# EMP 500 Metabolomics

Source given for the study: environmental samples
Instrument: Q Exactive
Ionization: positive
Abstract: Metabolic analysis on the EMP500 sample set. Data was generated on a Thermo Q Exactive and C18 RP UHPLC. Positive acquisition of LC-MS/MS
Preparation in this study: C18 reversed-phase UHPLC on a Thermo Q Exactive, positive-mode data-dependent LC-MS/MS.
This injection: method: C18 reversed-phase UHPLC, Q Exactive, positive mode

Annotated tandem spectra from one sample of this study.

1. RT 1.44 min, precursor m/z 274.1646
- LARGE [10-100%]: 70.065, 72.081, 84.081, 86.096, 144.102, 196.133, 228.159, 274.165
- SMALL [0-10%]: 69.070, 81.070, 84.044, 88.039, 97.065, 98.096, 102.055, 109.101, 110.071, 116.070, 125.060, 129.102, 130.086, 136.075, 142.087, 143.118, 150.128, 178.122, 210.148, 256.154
Likely formula C13H23NO5 ([M+H]+, ion C13H24NO5+). Class: Carboxylic acids and derivatives.
Peaks:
  69.070 C5H9+
  70.065 C4H8N+
  72.081 C4H10N+
  81.070 C6H9+
  84.044 C4H6NO+
  84.081 C5H10N+
  86.096 C5H12N+
  88.039 C3H6NO2+
  97.065 C6H9O+
  98.096 C6H12N+
  102.055 C4H8NO2+
  109.101 C8H13+
  116.070 C5H10NO2+
  125.060 C7H9O2+
  130.086 C6H12NO2+
  136.075 C8H10NO+
  142.087 C7H12NO2+
  144.102 C7H14NO2+
  150.128 C10H16N+
  178.122 C11H16NO+
  196.133 C11H18NO2+
  210.148 C12H20NO2+
  228.159 C12H22NO3+
  256.154 C13H22NO4+
  274.165 C13H24NO5+ (precursor)

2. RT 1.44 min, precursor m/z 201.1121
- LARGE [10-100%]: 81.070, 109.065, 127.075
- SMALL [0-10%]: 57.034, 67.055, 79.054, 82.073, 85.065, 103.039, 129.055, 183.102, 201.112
The ion is C10H17O4+.
Peaks:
  57.034 C3H5O+
  67.055 C5H7+
  79.054 C6H7+
  81.070 C6H9+
  85.065 C5H9O+
  109.065 C7H9O+
  127.075 C7H11O2+
  129.055 C6H9O3+
  183.102 C10H15O3+
  201.112 C10H17O4+ (precursor)

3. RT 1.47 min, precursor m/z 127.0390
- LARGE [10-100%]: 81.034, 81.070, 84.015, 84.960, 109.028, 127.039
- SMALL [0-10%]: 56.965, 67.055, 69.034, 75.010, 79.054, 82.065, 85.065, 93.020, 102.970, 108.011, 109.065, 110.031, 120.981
The ion is C6H7O3+.
Peaks:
  81.034 C5H5O+
  109.028 C6H5O2+
  127.039 C6H7O3+ (precursor)

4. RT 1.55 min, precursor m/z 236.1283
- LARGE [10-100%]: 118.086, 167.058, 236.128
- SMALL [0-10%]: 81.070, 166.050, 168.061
The ion is C13H18NO3+.
Peaks:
  118.086 C5H12NO2+
  166.050 C8H8NO3+
  167.058 C8H9NO3+•
  236.128 C13H18NO3+ (precursor)

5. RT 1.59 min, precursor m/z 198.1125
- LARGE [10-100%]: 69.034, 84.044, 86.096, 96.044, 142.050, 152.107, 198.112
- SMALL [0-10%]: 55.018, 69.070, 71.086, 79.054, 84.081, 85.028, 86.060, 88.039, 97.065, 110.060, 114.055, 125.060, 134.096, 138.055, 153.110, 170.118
The ion is C10H16NO3+.
Peaks:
  55.018 C3H3O+
  69.034 C4H5O+
  69.070 C5H9+
  84.044 C4H6NO+
  85.028 C4H5O2+
  86.096 C5H12N+
  88.039 C3H6NO2+
  96.044 C5H6NO+
  97.065 C6H9O+
  125.060 C7H9O2+
  142.050 C6H8NO3+
  152.107 C9H14NO+
  198.112 C10H16NO3+ (precursor)

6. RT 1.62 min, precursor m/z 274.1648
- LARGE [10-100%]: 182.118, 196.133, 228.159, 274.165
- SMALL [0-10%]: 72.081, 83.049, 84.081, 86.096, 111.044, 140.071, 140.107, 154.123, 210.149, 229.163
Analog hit: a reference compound | O=C(O)C1CCCN1CC(O)C(O)CO | [M+H]+ | delta +54.0470 | +C4H6. Likely C13H23NO5, observed as [M+H]+. Treat the relationship as a lead only.
Peaks:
  84.081 C5H10N+
  154.123 C9H16NO+
  182.118 C10H16NO2+
  196.133 C11H18NO2+
  210.149 C12H20NO2+
  228.159 C12H22NO3+
  274.165 C13H24NO5+ (precursor)

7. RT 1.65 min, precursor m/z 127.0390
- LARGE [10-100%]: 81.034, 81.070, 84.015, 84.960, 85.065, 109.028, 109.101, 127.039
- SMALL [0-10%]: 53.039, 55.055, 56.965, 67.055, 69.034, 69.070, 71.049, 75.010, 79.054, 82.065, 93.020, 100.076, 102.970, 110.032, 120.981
The ion is C6H7O3+.
Peaks:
  81.034 C5H5O+
  109.028 C6H5O2+
  127.039 C6H7O3+ (precursor)

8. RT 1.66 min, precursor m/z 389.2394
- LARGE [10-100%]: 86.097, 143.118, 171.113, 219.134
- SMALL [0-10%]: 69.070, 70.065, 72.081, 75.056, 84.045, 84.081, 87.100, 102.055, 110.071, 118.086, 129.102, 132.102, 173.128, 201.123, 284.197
Likely formula C17H32N4O6 ([M+H]+, ion C17H33N4O6+). Class: Polypeptides.
Peaks:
  70.065 C4H8N+
  72.081 C4H10N+
  84.081 C5H10N+
  86.097 C5H12N+
  143.118 C7H15N2O+
  171.113 C8H15N2O2+
  219.134 C9H19N2O4+

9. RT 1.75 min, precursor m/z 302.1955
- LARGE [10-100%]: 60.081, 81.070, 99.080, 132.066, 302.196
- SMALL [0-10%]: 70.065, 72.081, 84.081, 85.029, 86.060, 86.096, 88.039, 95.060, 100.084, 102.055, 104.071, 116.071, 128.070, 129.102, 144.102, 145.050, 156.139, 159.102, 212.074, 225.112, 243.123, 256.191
Likely formula C15H27NO5 ([M+H]+, ion C15H28NO5+).
Peaks:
  60.081 C3H10N+
  70.065 C4H8N+
  81.070 C6H9+
  84.081 C5H10N+
  85.029 C4H5O2+
  86.060 C4H8NO+
  86.096 C5H12N+
  88.039 C3H6NO2+
  99.080 C6H11O+
  132.066 C5H10NO3+
  243.123 C12H19O5+
  302.196 C15H28NO5+ (precursor)
Structure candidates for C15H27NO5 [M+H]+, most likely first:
  12% CC1CCCC(CC(=O)OC(CC(=O)[O-])C[N+](C)(C)C)O1 (in silico)
  88% not listed

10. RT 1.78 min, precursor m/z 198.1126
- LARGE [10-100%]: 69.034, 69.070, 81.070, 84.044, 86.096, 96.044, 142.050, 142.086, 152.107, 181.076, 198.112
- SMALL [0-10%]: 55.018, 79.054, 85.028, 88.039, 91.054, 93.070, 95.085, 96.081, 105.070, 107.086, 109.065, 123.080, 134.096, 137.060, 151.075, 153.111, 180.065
The ion is C10H16NO3+.
Peaks:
  55.018 C3H3O+
  69.034 C4H5O+
  69.070 C5H9+
  79.054 C6H7+
  81.070 C6H9+
  84.044 C4H6NO+
  85.028 C4H5O2+
  86.096 C5H12N+
  88.039 C3H6NO2+
  91.054 C7H7+
  93.070 C7H9+
  95.085 C7H11+
  96.044 C5H6NO+
  96.081 C6H10N+
  105.070 C8H9+
  107.086 C8H11+
  109.065 C7H9O+
  123.080 C8H11O+
  134.096 C9H12N+
  137.060 C8H9O2+
  142.050 C6H8NO3+
  142.086 C7H12NO2+
  151.075 C9H11O2+
  152.107 C9H14NO+
  198.112 C10H16NO3+ (precursor)

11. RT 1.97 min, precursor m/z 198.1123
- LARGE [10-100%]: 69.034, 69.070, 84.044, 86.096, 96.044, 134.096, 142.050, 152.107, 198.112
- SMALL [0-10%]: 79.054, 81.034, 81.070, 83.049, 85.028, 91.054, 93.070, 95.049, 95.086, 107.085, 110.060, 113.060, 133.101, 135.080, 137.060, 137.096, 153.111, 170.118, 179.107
The ion is C10H16NO3+.
Peaks:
  69.034 C4H5O+
  69.070 C5H9+
  79.054 C6H7+
  81.070 C6H9+
  83.049 C5H7O+
  84.044 C4H6NO+
  85.028 C4H5O2+
  86.096 C5H12N+
  93.070 C7H9+
  95.049 C6H7O+
  95.086 C7H11+
  96.044 C5H6NO+
  107.085 C8H11+
  110.060 C6H8NO+
  134.096 C9H12N+
  135.080 C9H11O+
  137.060 C8H9O2+
  137.096 C9H13O+
  142.050 C6H8NO3+
  152.107 C9H14NO+
  170.118 C9H16NO2+
  198.112 C10H16NO3+ (precursor)

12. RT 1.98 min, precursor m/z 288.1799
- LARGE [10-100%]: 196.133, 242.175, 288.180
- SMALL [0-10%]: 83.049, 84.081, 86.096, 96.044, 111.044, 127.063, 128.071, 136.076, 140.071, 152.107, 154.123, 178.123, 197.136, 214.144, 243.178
Likely formula C14H25NO5 ([M+H]+, ion C14H26NO5+). Class: Carboxylic acids and derivatives.
Peaks:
  86.096 C5H12N+
  111.044 C6H7O2+
  140.071 C7H10NO2+
  154.123 C9H16NO+
  196.133 C11H18NO2+
  242.175 C13H24NO3+
  288.180 C14H26NO5+ (precursor)

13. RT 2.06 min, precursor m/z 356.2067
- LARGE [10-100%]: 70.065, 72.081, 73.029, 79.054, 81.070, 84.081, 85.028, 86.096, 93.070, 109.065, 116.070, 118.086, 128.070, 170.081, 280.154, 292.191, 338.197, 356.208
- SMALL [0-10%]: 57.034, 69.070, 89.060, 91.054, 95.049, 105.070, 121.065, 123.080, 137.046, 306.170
[M+H]+ of CAR 11:3;O2, C18H29NO6 (rule-based lipid annotation). The places of the oxygens and of any double bond are not determined.
Peaks:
  57.034 C3H5O+
  69.070 C5H9+
  70.065 C4H8N+
  72.081 C4H10N+
  73.029 C3H5O2+
  79.054 C6H7+
  81.070 C6H9+
  84.081 C5H10N+
  85.028 C4H5O2+
  86.096 C5H12N+
  89.060 C4H9O2+
  91.054 C7H7+
  93.070 C7H9+
  95.049 C6H7O+
  105.070 C8H9+
  109.065 C7H9O+
  116.070 C5H10NO2+
  118.086 C5H12NO2+
  121.065 C8H9O+
  123.080 C8H11O+
  128.070 C6H10NO2+
  170.081 C8H12NO3+
  280.154 C15H22NO4+
  292.191 C17H26NO3+
  306.170 C17H24NO4+
  338.197 C18H28NO5+
  356.208 C18H30NO6+ (precursor)

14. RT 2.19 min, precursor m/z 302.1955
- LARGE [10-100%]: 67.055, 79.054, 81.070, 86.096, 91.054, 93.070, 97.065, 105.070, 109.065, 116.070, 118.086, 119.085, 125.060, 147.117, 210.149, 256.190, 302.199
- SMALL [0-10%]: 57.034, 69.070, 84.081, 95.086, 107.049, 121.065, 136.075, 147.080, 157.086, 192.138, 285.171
The ion is C15H28NO5+.
Peaks:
  57.034 C3H5O+
  67.055 C5H7+
  69.070 C5H9+
  79.054 C6H7+
  81.070 C6H9+
  84.081 C5H10N+
  86.096 C5H12N+
  91.054 C7H7+
  93.070 C7H9+
  95.086 C7H11+
  97.065 C6H9O+
  105.070 C8H9+
  107.049 C7H7O+
  109.065 C7H9O+
  116.070 C5H10NO2+
  118.086 C5H12NO2+
  119.085 C9H11+
  121.065 C8H9O+
  125.060 C7H9O2+
  136.075 C8H10NO+
  147.080 C10H11O+
  147.117 C11H15+
  157.086 C8H13O3+
  192.138 C12H18NO+
  210.149 C12H20NO2+
  256.190 C14H26NO3+
  285.171 C15H25O5+
  302.199 C15H28NO5+ (precursor)

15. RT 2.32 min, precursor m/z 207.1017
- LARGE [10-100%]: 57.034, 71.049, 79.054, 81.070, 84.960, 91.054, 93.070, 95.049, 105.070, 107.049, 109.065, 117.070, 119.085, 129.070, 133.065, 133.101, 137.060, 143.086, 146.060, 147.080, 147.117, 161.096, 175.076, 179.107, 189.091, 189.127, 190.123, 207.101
The ion is C12H15O3+.
Peaks:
  57.034 C3H5O+
  71.049 C4H7O+
  79.054 C6H7+
  81.070 C6H9+
  91.054 C7H7+
  93.070 C7H9+
  95.049 C6H7O+
  105.070 C8H9+
  107.049 C7H7O+
  109.065 C7H9O+
  117.070 C9H9+
  119.085 C9H11+
  129.070 C10H9+
  133.065 C9H9O+
  133.101 C10H13+
  137.060 C8H9O2+
  143.086 C11H11+
  147.080 C10H11O+
  161.096 C11H13O+
  175.076 C11H11O2+
  179.107 C11H15O2+
  189.091 C12H13O2+
  207.101 C12H15O3+ (precursor)

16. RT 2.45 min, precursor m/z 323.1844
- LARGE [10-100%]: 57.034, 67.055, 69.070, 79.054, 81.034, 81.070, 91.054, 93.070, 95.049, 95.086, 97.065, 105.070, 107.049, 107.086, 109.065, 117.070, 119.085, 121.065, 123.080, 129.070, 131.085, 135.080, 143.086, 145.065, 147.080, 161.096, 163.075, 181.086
The ion is C18H27O5+.
Peaks:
  57.034 C3H5O+
  67.055 C5H7+
  69.070 C5H9+
  79.054 C6H7+
  81.034 C5H5O+
  81.070 C6H9+
  91.054 C7H7+
  93.070 C7H9+
  95.049 C6H7O+
  95.086 C7H11+
  97.065 C6H9O+
  105.070 C8H9+
  107.049 C7H7O+
  107.086 C8H11+
  109.065 C7H9O+
  117.070 C9H9+
  119.085 C9H11+
  121.065 C8H9O+
  123.080 C8H11O+
  129.070 C10H9+
  131.085 C10H11+
  135.080 C9H11O+
  143.086 C11H11+
  145.065 C10H9O+
  147.080 C10H11O+
  161.096 C11H13O+
  163.075 C10H11O2+
  181.086 C10H13O3+

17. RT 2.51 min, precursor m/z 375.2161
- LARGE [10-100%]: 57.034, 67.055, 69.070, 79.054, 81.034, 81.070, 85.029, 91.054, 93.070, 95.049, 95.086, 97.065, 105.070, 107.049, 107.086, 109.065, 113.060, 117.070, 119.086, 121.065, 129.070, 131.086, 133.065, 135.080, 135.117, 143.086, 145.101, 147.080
Level 3: related to the [M+H]+ ion of Bufarenogin, CC12CCC(O)CC1CCC1C2C(=O)C(O)C2(C)C(c3ccc(=O)oc3)CCC12O, with -C2H2O (-42.0106 Da). Likely C22H30O5, observed as [M+H]+. The formula is firmer than the structure.
Peaks:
  67.055 C5H7+
  79.054 C6H7+
  81.034 C5H5O+
  81.070 C6H9+
  91.054 C7H7+
  93.070 C7H9+
  95.049 C6H7O+
  95.086 C7H11+
  105.070 C8H9+
  107.049 C7H7O+
  107.086 C8H11+
  109.065 C7H9O+
  117.070 C9H9+
  119.086 C9H11+
  121.065 C8H9O+
  129.070 C10H9+
  131.086 C10H11+
  133.065 C9H9O+
  135.080 C9H11O+
  135.117 C10H15+
  143.086 C11H11+
  145.101 C11H13+
  147.080 C10H11O+

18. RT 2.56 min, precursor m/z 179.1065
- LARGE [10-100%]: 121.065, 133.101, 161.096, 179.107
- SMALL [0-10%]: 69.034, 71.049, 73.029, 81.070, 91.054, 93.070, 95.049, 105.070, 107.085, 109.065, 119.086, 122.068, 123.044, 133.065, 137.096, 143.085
The ion is C11H15O2+.
Peaks:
  69.034 C4H5O+
  71.049 C4H7O+
  73.029 C3H5O2+
  91.054 C7H7+
  93.070 C7H9+
  105.070 C8H9+
  109.065 C7H9O+
  119.086 C9H11+
  121.065 C8H9O+
  133.101 C10H13+
  143.085 C11H11+
  161.096 C11H13O+
  179.107 C11H15O2+ (precursor)

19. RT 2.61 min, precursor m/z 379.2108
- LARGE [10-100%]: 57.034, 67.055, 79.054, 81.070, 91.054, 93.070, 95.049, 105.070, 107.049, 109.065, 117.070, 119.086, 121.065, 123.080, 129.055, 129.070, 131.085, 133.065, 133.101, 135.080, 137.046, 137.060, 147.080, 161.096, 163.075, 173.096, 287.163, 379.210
The ion is C21H31O6+.
Peaks:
  57.034 C3H5O+
  67.055 C5H7+
  79.054 C6H7+
  81.070 C6H9+
  91.054 C7H7+
  93.070 C7H9+
  95.049 C6H7O+
  105.070 C8H9+
  107.049 C7H7O+
  109.065 C7H9O+
  117.070 C9H9+
  119.086 C9H11+
  121.065 C8H9O+
  123.080 C8H11O+
  129.055 C6H9O3+
  129.070 C10H9+
  131.085 C10H11+
  133.065 C9H9O+
  133.101 C10H13+
  135.080 C9H11O+
  137.060 C8H9O2+
  147.080 C10H11O+
  161.096 C11H13O+
  163.075 C10H11O2+
  173.096 C12H13O+
  287.163 C18H23O3+
  379.210 C21H31O6+ (precursor)

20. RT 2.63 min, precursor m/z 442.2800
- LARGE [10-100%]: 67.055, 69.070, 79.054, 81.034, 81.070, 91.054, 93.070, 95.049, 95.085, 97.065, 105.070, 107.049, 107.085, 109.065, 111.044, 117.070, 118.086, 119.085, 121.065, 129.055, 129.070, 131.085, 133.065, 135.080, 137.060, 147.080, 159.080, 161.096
The ion is C23H40NO7+.
Peaks:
  67.055 C5H7+
  69.070 C5H9+
  79.054 C6H7+
  81.034 C5H5O+
  81.070 C6H9+
  91.054 C7H7+
  93.070 C7H9+
  95.049 C6H7O+
  95.085 C7H11+
  97.065 C6H9O+
  105.070 C8H9+
  107.049 C7H7O+
  107.085 C8H11+
  109.065 C7H9O+
  111.044 C6H7O2+
  117.070 C9H9+
  119.085 C9H11+
  121.065 C8H9O+
  129.055 C6H9O3+
  129.070 C10H9+
  131.085 C10H11+
  133.065 C9H9O+
  135.080 C9H11O+
  137.060 C8H9O2+
  147.080 C10H11O+
  159.080 C11H11O+
  161.096 C11H13O+
